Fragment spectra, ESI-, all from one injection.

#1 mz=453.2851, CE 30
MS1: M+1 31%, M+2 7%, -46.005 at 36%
[x: 63.9544 | intensity: 42; x: 94.0693 | intensity: 33; x: 106.9737 | intensity: 34; x: 223.9260 | intensity: 34; x: 407.2794 | intensity: 1000 | label: C24H39O5- loss of CH2O2]
-> Ion formula C25H41O7-; adduct and structure open. Likely class: Steroids and steroid derivatives. Retention time: 2.8 min.

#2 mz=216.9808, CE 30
[x: 87.0448 | intensity: 53; x: 96.9600 | intensity: 59 | label: HO4S- loss of C7H4O2; x: 124.8912 | intensity: 117; x: 127.8699 | intensity: 360; x: 137.0241 | intensity: 1000 | label: C7H5O3- loss of SO3; x: 170.8841 | intensity: 199; x: 171.1648 | intensity: 60; x: 172.9904 | intensity: 221 | label: C6H5O4S- loss of CO2; x: 187.1090 | intensity: 77; x: 188.8949 | intensity: 111; x: 216.9806 | intensity: 255 | label: C7H5O6S- (precursor)]
-> C7H5O6S-; most likely C7H6O6S as [M-H]-. No structure assigned. Likely class: Organic sulfuric acids and derivatives. Retention time: 3.0 min.

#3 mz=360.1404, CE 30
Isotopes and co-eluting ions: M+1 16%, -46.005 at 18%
[x: 109.0171 | intensity: 65; x: 113.0354 | intensity: 325 | label: C4H5N2O2-; x: 130.0873 | intensity: 93 | label: C6H12NO2-; x: 131.0460 | intensity: 704 | label: C4H7N2O3-; x: 138.0321 | intensity: 90; x: 139.0359 | intensity: 63 | label: C2H7N2O5-; x: 140.1078 | intensity: 52 | label: C8H14NO-; x: 141.0679 | intensity: 39; x: 153.0555 | intensity: 222 | label: C8H9O3-; x: 154.0592 | intensity: 162; x: 166.0872 | intensity: 165 | label: C9H12NO2- loss of C5H10N2O6; x: 182.0217 | intensity: 60; x: 183.0252 | intensity: 76 | label: C3H7N2O7- loss of C11H15NO; x: 184.0985 | intensity: 94 | label: C9H14NO3- loss of C5H8N2O5; x: 197.0453 | intensity: 658 | label: C9H9O5- loss of C5H13N3O3; x: 198.0484 | intensity: 804; x: 198.0702 | intensity: 61; x: 210.0518 | intensity: 58 | label: C8H8N3O4- loss of C6H14O4; x: 210.0768 | intensity: 1000 | label: C10H12NO4- loss of C4H10N2O4; x: 228.0878 | intensity: 115 | label: C10H14NO5- loss of C4H8N2O3; x: 267.0984 | intensity: 94 | label: C12H15N2O5- loss of C2H7NO3; x: 324.1210 | intensity: 40]
-> Ion formula C14H22N3O8-; adduct and structure open. Likely class: Polypeptides. Retention time: 3.0 min.

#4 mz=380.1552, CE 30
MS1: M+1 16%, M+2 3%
[x: 59.0140 | intensity: 21 | label: C2H3O2-; x: 71.0138 | intensity: 98 | label: C3H3O2-; x: 88.0401 | intensity: 15 | label: C3H6NO2-; x: 89.0241 | intensity: 21 | label: C3H5O3-; x: 101.0242 | intensity: 21 | label: C4H5O3-; x: 119.0346 | intensity: 11 | label: C4H7O4-; x: 146.0820 | intensity: 266 | label: C6H12NO3-; x: 200.0924 | intensity: 19 | label: C9H14NO4- loss of C6H12O6; x: 206.8711 | intensity: 12; x: 263.1143 | intensity: 14; x: 308.1337 | intensity: 143 | label: C12H22NO8- loss of C3H4O2; x: 357.0389 | intensity: 12; x: 362.1438 | intensity: 36; x: 380.1551 | intensity: 1000 | label: C15H26NO10- (precursor)]
-> Ion formula C15H26NO10-; adduct and structure open. Likely class: Fatty Acyls. Retention time: 2.7 min.

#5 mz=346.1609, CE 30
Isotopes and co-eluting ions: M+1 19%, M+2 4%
[x: 74.0248 | intensity: 62 | label: C2H4NO2-; x: 113.0355 | intensity: 199 | label: C4H5N2O2-; x: 118.0510 | intensity: 41 | label: C4H8NO3-; x: 131.0469 | intensity: 57 | label: C4H7N2O3-; x: 139.0879 | intensity: 75 | label: C7H11N2O-; x: 169.0976 | intensity: 46 | label: C8H13N2O2- loss of C6H11NO5; x: 205.0984 | intensity: 98 | label: C11H13N2O2- loss of C3H11NO5; x: 210.0782 | intensity: 40; x: 222.1244 | intensity: 153 | label: C11H16N3O2- loss of C3H8O5; x: 223.1077 | intensity: 190 | label: C11H15N2O3- loss of C3H9NO4; x: 227.1028 | intensity: 108 | label: C10H15N2O4- loss of C4H9NO3; x: 240.1347 | intensity: 174 | label: C11H18N3O3- loss of C3H6O4; x: 249.1274 | intensity: 40; x: 266.1509 | intensity: 33; x: 267.0983 | intensity: 1000 | label: C12H15N2O5- loss of C2H9NO2; x: 267.1325 | intensity: 38; x: 284.1251 | intensity: 362 | label: C12H18N3O5- loss of C2H6O2; x: 300.0349 | intensity: 40; x: 311.1239 | intensity: 359 | label: C14H19N2O6- loss of H2O + NH3; x: 328.1495 | intensity: 269; x: 346.1579 | intensity: 51 | label: C14H24N3O7- (precursor)]
-> C14H24N3O7-; most likely C14H25N3O7 as [M-H]-. No structure assigned. Likely class: Polypeptides. Retention time: 2.9 min.
Ranked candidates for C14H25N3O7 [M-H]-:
- Asp-Ile-Thr, CCC(C)C(NC(=O)C(N)CC(=O)O)C(=O)NC(C(=O)O)C(C)O (0.16)
- Asp-Leu-Thr, CC(C)CC(NC(=O)C(N)CC(=O)O)C(=O)NC(C(=O)O)C(C)O (0.16)
- something else (0.68)

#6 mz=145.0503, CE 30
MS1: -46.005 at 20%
[x: 56.9635 | intensity: 82; x: 63.0181 | intensity: 73; x: 72.9815 | intensity: 75; x: 83.0501 | intensity: 701 | label: C5H7O- loss of CH2O3; x: 100.9531 | intensity: 349; x: 101.0608 | intensity: 853 | label: C5H9O2- loss of CO2; x: 101.9410 | intensity: 302; x: 127.0401 | intensity: 219 | label: C6H7O3- loss of H2O; x: 145.0503 | intensity: 1000 | label: C6H9O4- (precursor)]
-> Ion formula C6H9O4-; adduct and structure open. Retention time: 3.0 min.

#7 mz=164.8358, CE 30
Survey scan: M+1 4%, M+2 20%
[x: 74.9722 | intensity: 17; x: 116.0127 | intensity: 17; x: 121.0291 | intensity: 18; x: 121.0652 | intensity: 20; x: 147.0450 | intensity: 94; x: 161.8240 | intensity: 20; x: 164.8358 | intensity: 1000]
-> Unknown. Retention time: 2.7 min.

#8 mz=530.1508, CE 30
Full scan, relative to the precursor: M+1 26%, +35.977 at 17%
[x: 62.0205 | intensity: 42; x: 162.0563 | intensity: 147 | label: C9H8NO2-; x: 188.0352 | intensity: 96 | label: C10H6NO3-; x: 206.0454 | intensity: 1000 | label: C10H8NO4-; x: 248.0550 | intensity: 93 | label: C12H10NO5-; x: 410.1088 | intensity: 45 | label: C18H20NO10- loss of C4H8O4; x: 498.7277 | intensity: 43; x: 530.1539 | intensity: 99 | label: C22H28NO14- (precursor)]
-> C22H28NO14-; most likely C22H29NO14 as [M-H]-. No structure assigned. Retention time: 3.0 min.

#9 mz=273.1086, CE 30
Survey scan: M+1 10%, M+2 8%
[x: 71.0137 | intensity: 128 | label: C3H3O2-; x: 88.0402 | intensity: 264 | label: C3H6NO2- loss of C8H11NO4; x: 115.0032 | intensity: 457 | label: C4H3O4- loss of C7H14N2O2; x: 131.9530 | intensity: 85; x: 157.0981 | intensity: 1000 | label: C7H13N2O2- loss of C4H4O4; x: 158.0820 | intensity: 341 | label: C7H12NO3- loss of C4H5NO3; x: 222.0592 | intensity: 95; x: 229.1186 | intensity: 203 | label: C10H17N2O4- loss of CO2; x: 247.7536 | intensity: 87; x: 273.1084 | intensity: 480 | label: C11H17N2O6- (precursor)]
-> Ion formula C11H17N2O6-; adduct and structure open. Retention time: 2.8 min.

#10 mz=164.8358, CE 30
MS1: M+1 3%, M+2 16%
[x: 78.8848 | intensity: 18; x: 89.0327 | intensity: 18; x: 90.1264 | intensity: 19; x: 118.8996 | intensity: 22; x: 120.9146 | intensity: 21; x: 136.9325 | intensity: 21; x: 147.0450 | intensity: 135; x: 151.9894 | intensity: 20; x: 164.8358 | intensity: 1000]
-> Unassigned. Retention time: 2.4 min.

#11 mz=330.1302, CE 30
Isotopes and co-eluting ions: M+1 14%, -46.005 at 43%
[x: 63.0468 | intensity: 42; x: 72.9533 | intensity: 46; x: 73.0408 | intensity: 46 | label: C2H5N2O-; x: 109.0173 | intensity: 159 | label: C5H3NO2-•; x: 115.0512 | intensity: 909 | label: C4H7N2O2-; x: 116.0716 | intensity: 77 | label: C5H10NO2-; x: 152.0716 | intensity: 111 | label: C8H10NO2- loss of C5H10N2O5; x: 170.0828 | intensity: 60 | label: C8H12NO3- loss of C5H8N2O4; x: 196.0610 | intensity: 1000 | label: C9H10NO4- loss of C4H10N2O3; x: 212.0667 | intensity: 48 | label: C8H10N3O4- loss of C5H10O3; x: 213.0522 | intensity: 62; x: 219.7542 | intensity: 53; x: 270.1464 | intensity: 124; x: 286.1091 | intensity: 41; x: 286.9327 | intensity: 63]
-> Ion formula C13H20N3O7-; adduct and structure open. Likely class: Carboxylic acids and derivatives. Retention time: 3.0 min.

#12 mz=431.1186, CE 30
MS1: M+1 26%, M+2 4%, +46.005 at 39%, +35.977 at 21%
[x: 93.0344 | intensity: 21; x: 137.0242 | intensity: 1000 | label: C7H5O3-; x: 299.0789 | intensity: 19; x: 329.3761 | intensity: 20; x: 329.7123 | intensity: 19; x: 431.1162 | intensity: 115 | label: C18H23O12- (precursor)]
-> C18H23O12-; most likely C18H24O12 as [M-H]-. No structure assigned. Retention time: 2.5 min.
Ranked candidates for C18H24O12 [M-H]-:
- O=C(O)c1ccc(OC2OC(CO)C(O)C(O)C2OC2OCC(O)(CO)C2O)cc1 (in silico) (0.15)
- O=C(O)c1ccc(OC2OC(COC3OCC(O)(CO)C3O)C(O)C(O)C2O)cc1 (0.06)
- Apiosylglucosyl 4-hydroxybenzoate, O=C(OC1OC(COC2OCC(O)(CO)C2O)C(O)C(O)C1O)c1ccc(O)cc1 (0.05)
- O=C(OC1OC(CO)C(O)C(O)C1OC1OCC(O)(CO)C1O)c1ccc(O)cc1 (in silico) (0.03)
- something else (0.71)

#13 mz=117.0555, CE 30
[x: 42.0097 | intensity: 15; x: 59.0137 | intensity: 48 | label: C2H3O2- loss of C3H6O; x: 69.9506 | intensity: 15; x: 71.0501 | intensity: 316 | label: C4H7O- loss of CH2O2; x: 73.0294 | intensity: 747 | label: C3H5O2- loss of C2H4O; x: 74.0246 | intensity: 52; x: 99.0086 | intensity: 88; x: 117.0555 | intensity: 1000 | label: C5H9O3- (precursor)]
-> Ion formula C5H9O3-; adduct and structure open. Retention time: 3.0 min.

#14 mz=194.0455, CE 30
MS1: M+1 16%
[x: 44.9981 | intensity: 26; x: 74.0246 | intensity: 119 | label: C2H4NO2- loss of C7H4O2; x: 93.0345 | intensity: 416 | label: C6H5O- loss of C3H3NO3; x: 100.0038 | intensity: 1000 | label: C3H2NO3- loss of C6H6O; x: 150.0556 | intensity: 174 | label: C8H8NO2- loss of CO2; x: 158.8463 | intensity: 132; x: 194.0452 | intensity: 125 | label: C9H8NO4- (precursor)]
-> Ion formula C9H8NO4-; adduct and structure open. Likely class: Carboxylic acids and derivatives. Retention time: 2.8 min.

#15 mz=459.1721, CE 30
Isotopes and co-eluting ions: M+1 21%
[x: 115.0513 | intensity: 179 | label: C4H7N2O2-; x: 128.0353 | intensity: 126 | label: C5H6NO3-; x: 146.0459 | intensity: 146 | label: C5H8NO4-; x: 152.0717 | intensity: 126 | label: C8H10NO2-; x: 166.0866 | intensity: 100 | label: C9H12NO2-; x: 196.0607 | intensity: 453 | label: C9H10NO4-; x: 262.1952 | intensity: 57; x: 281.1127 | intensity: 90; x: 312.1197 | intensity: 124 | label: C13H18N3O6- loss of C5H9NO4; x: 325.1036 | intensity: 1000 | label: C14H17N2O7- loss of C4H10N2O3; x: 345.9404 | intensity: 60; x: 428.1080 | intensity: 68; x: 441.1591 | intensity: 308; x: 459.1681 | intensity: 152 | label: C18H27N4O10- (precursor)]
-> C18H27N4O10-; most likely C18H28N4O10 as [M-H]-. No structure assigned. Likely class: Polypeptides. Retention time: 2.9 min.
Ranked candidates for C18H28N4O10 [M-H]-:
- CC(=O)NCC(=O)NC(CC(=O)O)C(=O)NC(C(=O)NC(CCC(=O)O)C(=O)O)C(C)C (0.44)
- something else (0.56)

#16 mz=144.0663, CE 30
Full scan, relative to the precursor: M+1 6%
[x: 47.9242 | intensity: 29; x: 83.0501 | intensity: 57 | label: C5H7O- loss of CH3NO2; x: 100.0768 | intensity: 263 | label: C5H10NO- loss of CO2; x: 100.9530 | intensity: 81; x: 101.0605 | intensity: 76 | label: C5H9O2- loss of HNCO; x: 144.0663 | intensity: 1000 | label: C6H10NO3- (precursor)]
-> C6H10NO3-; most likely C6H11NO3 as [M-H]-. No structure assigned. Retention time: 3.0 min.

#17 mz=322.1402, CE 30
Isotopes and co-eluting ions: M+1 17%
[x: 58.9958 | intensity: 94; x: 80.9650 | intensity: 425; x: 82.0299 | intensity: 176 | label: C4H4NO-; x: 114.0558 | intensity: 926 | label: C5H8NO2-; x: 153.0668 | intensity: 88 | label: C7H9N2O2- loss of C8H11NO3; x: 179.0457 | intensity: 631 | label: C8H7N2O3- loss of C7H13NO2; x: 193.0969 | intensity: 79 | label: C10H13N2O2- loss of C5H7NO3; x: 195.7961 | intensity: 70; x: 207.0768 | intensity: 664 | label: C10H11N2O3- loss of C5H9NO2; x: 240.1239 | intensity: 1000 | label: C12H18NO4- loss of C3H2N2O; x: 278.1499 | intensity: 604 | label: C14H20N3O3- loss of CO2; x: 322.1403 | intensity: 708 | label: C15H20N3O5- (precursor)]
-> C15H20N3O5-; most likely C15H21N3O5 as [M-H]-. No structure assigned. Retention time: 3.0 min.
Ranked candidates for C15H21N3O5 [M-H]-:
- O=C1CCC(C(=O)N2CCCC2C(=O)N2CCCC2C(=O)O)N1 (in silico) (0.21)
- something else (0.79)

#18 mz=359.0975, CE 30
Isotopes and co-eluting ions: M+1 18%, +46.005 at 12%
[x: 85.0291 | intensity: 12; x: 138.0320 | intensity: 81; x: 153.0554 | intensity: 252 | label: C8H9O3-; x: 182.0217 | intensity: 107 | label: C8H6O5-•; x: 197.0451 | intensity: 1000 | label: C9H9O5- loss of C6H10O5; x: 210.0769 | intensity: 12]
-> C15H19O10-; most likely C15H20O10 as [M-H]-. No structure assigned. Retention time: 3.0 min.
Ranked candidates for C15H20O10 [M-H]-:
- Glucosyringic acid, COc1cc(C(=O)O)cc(OC)c1OC1OC(CO)C(O)C(O)C1O (0.19)
- something else (0.81)

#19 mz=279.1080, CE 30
[x: 59.0138 | intensity: 650 | label: C2H3O2-; x: 71.0139 | intensity: 160 | label: C3H3O2-; x: 89.0243 | intensity: 1000 | label: C3H5O3- loss of C8H14O5; x: 94.8995 | intensity: 125; x: 99.0448 | intensity: 293 | label: C5H7O2- loss of C6H12O6; x: 101.0245 | intensity: 248 | label: C4H5O3- loss of C7H14O5; x: 113.0248 | intensity: 300 | label: C5H5O3- loss of C6H14O5; x: 117.0551 | intensity: 138 | label: C5H9O3- loss of C6H10O5; x: 119.0350 | intensity: 561 | label: C4H7O4- loss of C7H12O4; x: 135.0809 | intensity: 136 | label: C9H11O- loss of C2H8O7; x: 169.9761 | intensity: 126; x: 184.9196 | intensity: 135; x: 279.1057 | intensity: 367 | label: C11H19O8- (precursor)]
-> Ion formula C11H19O8-; adduct and structure open. Retention time: 2.6 min.

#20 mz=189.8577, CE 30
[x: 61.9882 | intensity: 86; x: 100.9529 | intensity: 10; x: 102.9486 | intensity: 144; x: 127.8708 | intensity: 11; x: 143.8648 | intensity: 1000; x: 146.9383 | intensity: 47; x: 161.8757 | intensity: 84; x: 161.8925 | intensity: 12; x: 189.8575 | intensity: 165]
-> No confident match or formula. Retention time: 2.4 min.

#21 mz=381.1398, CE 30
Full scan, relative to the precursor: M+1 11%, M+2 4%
[x: 57.0344 | intensity: 769 | label: C3H5O-; x: 59.0138 | intensity: 692 | label: C2H3O2-; x: 99.0448 | intensity: 889 | label: C5H7O2-; x: 101.0245 | intensity: 298 | label: C4H5O3-; x: 161.0451 | intensity: 316 | label: C6H9O5-; x: 237.0974 | intensity: 1000 | label: C9H17O7- loss of C6H8O4; x: 243.8148 | intensity: 119]
-> C15H25O11-; most likely C15H26O11 as [M-H]-. No structure assigned. Likely class: Saccharolipids. Retention time: 3.0 min.

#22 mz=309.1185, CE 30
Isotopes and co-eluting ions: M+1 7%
[x: 59.0138 | intensity: 469 | label: C2H3O2-; x: 71.0139 | intensity: 290 | label: C3H3O2-; x: 89.0243 | intensity: 946 | label: C3H5O3-; x: 101.0242 | intensity: 452 | label: C4H5O3-; x: 113.0244 | intensity: 140 | label: C5H5O3- loss of C7H16O6; x: 113.0751 | intensity: 118; x: 119.0347 | intensity: 682 | label: C4H7O4- loss of C8H14O5; x: 146.9382 | intensity: 138; x: 157.8242 | intensity: 136; x: 167.9384 | intensity: 130; x: 218.8659 | intensity: 159; x: 309.1177 | intensity: 1000 | label: C12H21O9- (precursor)]
-> Ion formula C12H21O9-; adduct and structure open. Retention time: 2.9 min.

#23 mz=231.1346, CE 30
[x: 116.0349 | intensity: 54 | label: C4H6NO3- loss of C6H13NO; x: 129.9361 | intensity: 92; x: 130.0868 | intensity: 355 | label: C6H12NO2- loss of C4H7NO2; x: 141.9365 | intensity: 123; x: 143.1189 | intensity: 124 | label: C7H15N2O- loss of C3H4O3; x: 143.9153 | intensity: 86; x: 143.9518 | intensity: 42; x: 151.0403 | intensity: 49; x: 157.9308 | intensity: 179; x: 175.9419 | intensity: 73; x: 186.9332 | intensity: 95; x: 187.1085 | intensity: 1000 | label: C8H15N2O3- loss of C2H4O; x: 187.9407 | intensity: 88; x: 188.1109 | intensity: 41; x: 231.1349 | intensity: 176 | label: C10H19N2O4- (precursor)]
-> C10H19N2O4-; most likely C10H20N2O4 as [M-H]-. No structure assigned. Likely class: Carboxylic acids and derivatives. Retention time: 2.5 min.
Ranked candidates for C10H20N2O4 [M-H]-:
- Threonylleucine, CC(C)CC(NC(=O)C(N)C(C)O)C(=O)O (0.24)
- Thr-Ile, CCC(C)C(NC(=O)C(N)C(C)O)C(=O)O (0.13)
- something else (0.63)

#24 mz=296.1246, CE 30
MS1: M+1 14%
[x: 114.0558 | intensity: 1000 | label: C5H8NO2- loss of C8H10N2O3; x: 114.1050 | intensity: 41; x: 128.0351 | intensity: 63 | label: C5H6NO3- loss of C8H12N2O2; x: 181.0617 | intensity: 727 | label: C8H9N2O3- loss of C5H9NO2; x: 251.9519 | intensity: 51; x: 252.1349 | intensity: 492 | label: C12H18N3O3- loss of CO2; x: 296.1252 | intensity: 378 | label: C13H18N3O5- (precursor)]
-> Ion formula C13H18N3O5-; adduct and structure open. Retention time: 2.9 min.

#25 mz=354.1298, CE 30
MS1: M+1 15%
[x: 59.0130 | intensity: 60 | label: C2H3O2-; x: 89.9532 | intensity: 54; x: 109.0767 | intensity: 51 | label: C6H9N2-; x: 114.0553 | intensity: 133 | label: C5H8NO2-; x: 125.8728 | intensity: 81; x: 128.0351 | intensity: 1000 | label: C5H6NO3-; x: 183.1687 | intensity: 53; x: 222.1506 | intensity: 57; x: 239.0669 | intensity: 939 | label: C10H11N2O5- loss of C5H9NO2; x: 312.1290 | intensity: 58]
-> C15H20N3O7-; most likely C15H21N3O7 as [M-H]-. No structure assigned. Likely class: Polypeptides. Retention time: 2.9 min.
Ranked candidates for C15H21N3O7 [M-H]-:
- O=C(O)CCC(NC(=O)C1CCC(=O)N1)C(=O)N1CCCC1C(=O)O (in silico) (0.17)
- something else (0.83)

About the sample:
Species: Mus musculus
MS platform: Thermo Orbitrap Exploris 120
Run details: strain: C57BL/6J; extract: 80% methanol-water; time: 8 weeks; material: ileal contents; dose: 12 mg/kg; treatment: sodium fluoride (gavage)
Study: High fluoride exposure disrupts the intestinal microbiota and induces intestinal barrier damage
